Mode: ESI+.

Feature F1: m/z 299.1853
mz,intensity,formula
57.0706,36,C4H9+
83.0859,4,C6H11+
95.0861,4,C7H11+
165.0914,11,C10H13O2+ (loss of C6H14O3)
165.1267,7,
207.1377,39,C13H19O2+ (loss of C3H8O3)
220.1903,9,
225.0891,4,
249.1201,6,
249.1485,100,C15H21O3+ (loss of CH6O2)
253.1578,5,
281.1747,11,C16H25O4+ (loss of H2O)
Annotation: C16H27O5+; most likely C16H26O5 as [M+H]+. No structure assigned. Observed at 9.0 min.

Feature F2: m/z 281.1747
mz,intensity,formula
57.0706,36,C4H9+
71.0860,5,C5H11+
81.0706,5,C6H9+
83.0857,5,C6H11+ (loss of C10H14O4)
95.0859,5,C7H11+ (loss of C9H14O4)
165.0909,19,C10H13O2+ (loss of C6H12O2)
165.1275,10,C11H17O+ (loss of C5H8O3)
207.1380,61,C13H19O2+ (loss of C3H6O2)
249.1485,100,C15H21O3+ (loss of CH4O)
Annotation: The ion is C16H25O4+. Observed at 9.0 min.

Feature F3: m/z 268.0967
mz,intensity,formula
184.1131,4,C13H14N+ (loss of C3O3)
212.1068,19,C14H14NO+ (loss of C2O2)
240.1015,3,
268.0966,100,precursor
Annotation: The ion is C16H14NO3+. Class: Coumarins and derivatives. Observed at 9.1 min.
Structure candidates, most likely first: Coumarin 343, O=C(O)c1cc2cc3c4c(c2oc1=O)CCCN4CCC3 as [M+H-H2O]+: 0.30; Cc1cc(=O)oc2c1c(=O)n1c3c(cccc23)CCC1 as [M+H]+: 0.04; other: 0.66

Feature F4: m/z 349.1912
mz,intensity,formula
69.0703,7,C5H9+
93.0701,7,C7H9+
110.0969,10,C7H12N+
117.9040,6,
131.8753,6,
147.1300,5,
159.1172,6,C12H15+ (loss of C10H10N2O2)
167.0850,27,
194.0727,100,C14H10O+•
195.0800,19,C14H11O+ (loss of C8H14N2O)
234.1270,8,
262.1221,15,
279.1504,8,C18H19N2O+ (loss of C4H6O)
349.1877,6,
Annotation: The ion is C22H25N2O2+. Observed at 9.1 min.

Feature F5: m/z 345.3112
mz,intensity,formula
57.0705,13,C4H9+
74.0970,100,C4H12N+
105.0898,6,
157.1010,11,C12H13+ (loss of C7H28N2O3)
168.8747,5,
175.1114,11,C12H15O+ (loss of C7H26N2O2)
181.1754,6,
211.7775,5,
271.1672,6,
285.1839,7,
299.1668,7,
303.3445,8,
327.1944,9,
Annotation: The ion is C19H41N2O3+. This ion alone may not settle the call. Observed at 9.2 min.

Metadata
Source given for the study: environmental samples
Instrument: Q Exactive
Preparation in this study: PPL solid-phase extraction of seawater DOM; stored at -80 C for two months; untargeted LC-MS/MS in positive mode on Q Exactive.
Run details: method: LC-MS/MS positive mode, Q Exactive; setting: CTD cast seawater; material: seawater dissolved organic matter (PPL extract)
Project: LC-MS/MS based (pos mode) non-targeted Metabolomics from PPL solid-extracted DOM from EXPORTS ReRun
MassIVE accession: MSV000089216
